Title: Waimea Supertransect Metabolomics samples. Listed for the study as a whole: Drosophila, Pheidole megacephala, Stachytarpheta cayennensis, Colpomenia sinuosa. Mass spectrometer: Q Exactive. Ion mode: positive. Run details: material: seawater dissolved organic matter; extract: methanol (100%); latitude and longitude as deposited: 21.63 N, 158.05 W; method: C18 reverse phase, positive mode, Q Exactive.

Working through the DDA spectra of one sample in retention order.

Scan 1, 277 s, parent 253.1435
193.1227, 100% C12H17O2+ loss of C2H4O2
221.1175, 68% C13H17O3+ loss of CH4O
133.1014, 49% C10H13+
175.1121, 48% C12H15O+ loss of C2H6O3
161.0963, 42% C11H13O+ loss of C3H8O3
235.1333, 31% C14H19O3+ loss of H2O
193.0860, 30% C11H13O3+ loss of C3H8O
147.1171, 30% C11H15+
179.1068, 29% C11H15O2+ loss of C3H6O2
119.0860, 28% C9H11+
105.0704, 27% C8H9+
235.1695, 27%
203.1070, 26% C13H15O2+ loss of CH6O2
107.0861, 24% C8H11+
151.0757, 22% C9H11O2+
147.0806, 21% C10H11O+
161.0600, 19%
95.0862, 18% C7H11+
93.0705, 18% C7H9+
179.0706, 18% C10H11O3+ loss of C4H10O
157.1017, 17% C12H13+ loss of C2H8O4
207.1380, 16% C13H19O2+ loss of CH2O2
The ion is C14H21O4+.

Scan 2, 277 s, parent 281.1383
153.0548, 100% C8H9O3+
221.1173, 83% C13H17O3+ loss of C2H4O2
281.1387, 56% C15H21O5+ (precursor)
161.0962, 55% C11H13O+
249.1126, 55% C14H17O4+ loss of CH4O
189.0912, 51% C12H13O2+ loss of C3H8O3
203.1067, 48% C13H15O2+ loss of C2H6O3
245.0810, 39%
263.1284, 37% C15H19O4+ loss of H2O
119.0859, 34% C9H11+
133.1015, 32% C10H13+
175.1120, 32% C12H15O+
231.1379, 32%
217.0865, 28% C13H13O3+ loss of C2H8O2
249.1491, 28%
207.1015, 27%
189.1277, 26% C13H17O+ loss of C2H4O4
147.0805, 24% C10H11O+
203.1439, 24% C14H19O+ loss of CH2O4
263.1644, 21%
135.1169, 20% C10H15+
221.0833, 19%
The ion is C15H21O5+.

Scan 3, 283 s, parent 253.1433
175.1120, 100% C12H15O+ loss of C2H6O3
221.1176, 100% C13H17O3+ loss of CH4O
253.1434, 85% C14H21O4+ (precursor)
151.0757, 82% C9H11O2+
193.1227, 80% C12H17O2+ loss of C2H4O2
151.1120, 78% C10H15O+
153.0912, 59% C9H13O2+
147.1171, 56% C11H15+
133.1014, 56% C10H13+
203.1071, 47% C13H15O2+ loss of CH6O2
235.1331, 47% C14H19O3+ loss of H2O
179.1070, 47% C11H15O2+ loss of C3H6O2
107.0860, 44% C8H11+
93.0705, 39% C7H9+
123.0808, 39% C8H11O+
109.0653, 39% C7H9O+
161.0963, 39% C11H13O+ loss of C3H8O3
105.0704, 35% C8H9+
119.0859, 35% C9H11+
193.0864, 31% C11H13O3+ loss of C3H8O
83.0499, 29% C5H7O+
121.1015, 27% C9H13+
The ion is C14H21O4+.

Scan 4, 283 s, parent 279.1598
247.1335, 100% C15H19O3+ loss of CH4O
279.1597, 88% C16H23O4+ (precursor)
219.1019, 75% C13H15O3+ loss of C3H8O
219.1379, 66%
205.0500, 63%
201.1274, 60% C14H17O+ loss of C2H6O3
229.1226, 46% C15H17O2+ loss of CH6O2
191.0707, 46% C11H11O3+ loss of C5H12O
261.1490, 42% C16H21O3+ loss of H2O
187.1118, 41% C13H15O+ loss of C3H8O3
247.0971, 39%
173.1328, 39% C13H17+
205.1226, 38% C13H17O2+ loss of C3H6O2
191.1068, 36% C12H15O2+ loss of C4H8O2
205.0858, 35%
145.1014, 35% C11H13+
159.0809, 34% C11H11O+
159.1173, 32% C12H15+
177.0912, 31% C11H13O2+
133.1016, 26% C10H13+
201.0916, 25% C13H13O2+ loss of C3H10O2
203.1069, 24% C13H15O2+ loss of C3H8O2
The ion is C16H23O4+.
Structure candidates for C16H22O4 [M+H]+, most likely first: COC12CC(C)=CCCC(C)C(=O)CC1=C(C)C(=O)O2 7% | COC12CC34OC3CCC(C)C4(C)CC1=C(C)C(=O)O2 3% | other 90%

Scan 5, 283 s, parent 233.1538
191.1432, 100% C13H19O+ loss of C2H2O
173.1327, 83% C13H17+ loss of C2H4O2
215.1433, 75% C15H19O+ loss of H2O
233.1538, 63% C15H21O2+ (precursor)
197.1327, 41% C15H17+ loss of 2 H2O
81.0706, 35% C6H9+
127.0757, 23% C7H11O2+
145.1013, 20% C11H13+ loss of C4H8O2
109.0653, 20% C7H9O+
131.0858, 19% C10H11+
123.0808, 19% C8H11O+
133.1014, 15% C10H13+
83.0498, 15% C5H7O+
173.0967, 14% C12H13O+ loss of C3H8O
135.0806, 12% C9H11O+ loss of C6H10O
79.0549, 11% C6H7+
157.1014, 10% C12H13+ loss of C3H8O2
105.0704, 10% C8H9+
107.0860, 9% C8H11+
182.1093, 9%
149.0963, 8% C10H13O+ loss of C5H8O
119.0859, 8% C9H11+
The ion is C15H21O2+.

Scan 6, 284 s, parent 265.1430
205.1590, 100%
265.1441, 47% C15H21O4+ (precursor)
205.1230, 44% C13H17O2+ loss of C2H4O2
233.1175, 42% C14H17O3+ loss of CH4O
145.1013, 27% C11H13+
187.1121, 26% C13H15O+ loss of C2H6O3
205.0864, 26% C12H13O3+ loss of C3H8O
191.1068, 24% C12H15O2+ loss of C3H6O2
163.1121, 23% C11H15O+
247.1328, 22%
159.1170, 22% C12H15+
177.0914, 21% C11H13O2+ loss of C4H8O2
121.1016, 20% C9H13+
247.1693, 18%
131.0859, 17% C10H11+
219.1385, 17% C14H19O2+ loss of CH2O2
187.1483, 16% C14H19+ loss of CH2O4
173.0965, 16% C12H13O+ loss of C3H8O3
119.0859, 16% C9H11+
163.0754, 16% C10H11O2+
105.0705, 16% C8H9+
233.1535, 15%
The ion is C15H21O4+.

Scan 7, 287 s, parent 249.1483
249.1492, 100% C15H21O3+ (precursor)
189.0913, 75% C12H13O2+ loss of C3H8O
231.1381, 72% C15H19O2+ loss of H2O
189.1276, 55% C13H17O+ loss of C2H4O2
231.1023, 44%
161.0963, 43% C11H13O+ loss of C4H8O2
203.1434, 41% C14H19O+ loss of CH2O2
175.0759, 30% C11H11O2+ loss of C4H10O
175.1118, 26% C12H15O+ loss of C3H6O2
119.0860, 25% C9H11+
133.1015, 25% C10H13+
105.0339, 23% C7H5O+
217.0861, 23%
145.1015, 23% C11H13+
147.0806, 23% C10H11O+
191.1071, 21% C12H15O2+ loss of C3H6O
217.1218, 21%
105.0706, 19% C8H9+
171.1171, 19% C13H15+ loss of C2H6O3
143.0858, 18% C11H11+
161.1328, 18% C12H17+ loss of C3H4O3
147.1174, 17% C11H15+
The ion is C15H21O3+.

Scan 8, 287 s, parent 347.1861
347.1852, 100% C20H27O5+ (precursor)
329.1754, 40% C20H25O4+ loss of H2O
287.1653, 32% C18H23O3+ loss of C2H4O2
315.1602, 30% C19H23O4+ loss of CH4O
287.1302, 29% C17H19O4+ loss of C3H8O
301.1806, 27% C19H25O3+ loss of CH2O2
123.1173, 26% C9H15+
107.0860, 25% C8H11+
227.1070, 25% C15H15O2+
315.1237, 23%
119.0861, 23% C9H11+
209.0813, 23% C11H13O4+
269.1544, 22% C18H21O2+ loss of C2H6O3
121.1014, 22% C9H13+
255.1394, 20% C17H19O2+ loss of C3H8O3
95.0862, 20% C7H11+
159.1171, 20% C12H15+
227.1436, 20% C16H19O+
241.1227, 20% C16H17O2+
149.0961, 19% C10H13O+
269.1180, 19% C17H17O3+ loss of C3H10O2
93.0705, 19% C7H9+
The ion is C20H27O5+.

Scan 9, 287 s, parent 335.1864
275.1280, 100% C16H19O4+ loss of C3H8O
303.1243, 95%
279.1229, 60% C15H19O5+ loss of C4H8
259.1331, 58% C16H19O3+ loss of C3H8O2
335.1862, 35% C19H27O5+ (precursor)
215.1070, 35% C14H15O2+
247.0969, 33% C14H15O4+ loss of C5H12O
303.1601, 29% C18H23O4+ loss of CH4O
261.0760, 26%
243.1017, 20%
229.1223, 18%
257.1535, 15%
317.1761, 14% C19H25O4+ loss of H2O
275.1650, 14% C17H23O3+ loss of C2H4O2
201.0548, 13%
201.0914, 13% C13H13O2+
173.0961, 13% C12H13O+
317.2130, 13%
107.0861, 12% C8H11+
95.0862, 12% C7H11+
243.1383, 12% C16H19O2+ loss of C3H8O3
149.0961, 11% C10H13O+
The ion is C19H27O5+.

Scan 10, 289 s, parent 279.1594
279.1595, 100% C16H23O4+ (precursor)
247.1335, 92% C15H19O3+ loss of CH4O
229.1226, 91% C15H17O2+ loss of CH6O2
219.1381, 80% C14H19O2+ loss of C2H4O2
201.1276, 73% C14H17O+ loss of C2H6O3
159.0806, 67% C11H11O+
261.1491, 62% C16H21O3+ loss of H2O
125.0964, 61% C8H13O+
187.1120, 61% C13H15O+ loss of C3H8O3
191.1069, 59% C12H15O2+ loss of C4H8O2
205.1225, 46% C13H17O2+ loss of C3H6O2
219.1027, 46% C13H15O3+ loss of C3H8O
131.0858, 45% C10H11+
159.1169, 44% C12H15+
173.1326, 39% C13H17+
177.0913, 38% C11H13O2+
145.1015, 35% C11H13+
107.0860, 29% C8H11+
187.0757, 28%
149.0965, 28% C10H13O+
202.0861, 27%
205.0865, 26% C12H13O3+ loss of C4H10O
The ion is C16H23O4+.

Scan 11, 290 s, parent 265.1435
151.1120, 100% C10H15O+
233.1175, 39% C14H17O3+ loss of CH4O
205.1226, 30% C13H17O2+ loss of C2H4O2
265.1442, 29% C15H21O4+ (precursor)
145.1014, 27% C11H13+
129.0913, 21% C7H13O2+
237.1850, 18%
187.1122, 18% C13H15O+ loss of C2H6O3
119.0858, 17% C9H11+
149.0964, 16% C10H13O+
247.1332, 15% C15H19O3+ loss of H2O
173.0961, 15% C12H13O+ loss of C3H8O3
219.1385, 15% C14H19O2+ loss of CH2O2
233.0819, 14%
205.0862, 14% C12H13O3+ loss of C3H8O
191.1069, 13% C12H15O2+ loss of C3H6O2
189.1276, 13% C13H17O+ loss of C2H4O3
177.0913, 13% C11H13O2+ loss of C4H8O2
159.1172, 13% C12H15+
109.1018, 12% C8H13+
187.1481, 12% C14H19+ loss of CH2O4
131.0858, 12% C10H11+
The ion is C15H21O4+.

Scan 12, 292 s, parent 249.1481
249.1492, 100% C15H21O3+ (precursor)
189.1276, 79% C13H17O+ loss of C2H4O2
189.0913, 77% C12H13O2+ loss of C3H8O
221.1174, 75% C13H17O3+ loss of C2H4
217.0865, 46%
231.1381, 46% C15H19O2+ loss of H2O
161.0963, 43% C11H13O+ loss of C4H8O2
217.1223, 39%
171.1170, 36% C13H15+ loss of C2H6O3
175.1121, 33% C12H15O+ loss of C3H6O2
203.1434, 30% C14H19O+ loss of CH2O2
133.1015, 27% C10H13+
145.1013, 24% C11H13+
119.0858, 23% C9H11+
175.0756, 23% C11H11O2+ loss of C4H10O
147.0808, 21% C10H11O+
157.1013, 21% C12H13+ loss of C3H8O3
143.0857, 20% C11H11+
105.0704, 20% C8H9+
185.1329, 20% C14H17+ loss of CH2O2 + H2O
171.0806, 19% C12H11O+ loss of C3H10O2
147.1171, 18% C11H15+
The ion is C15H21O3+.
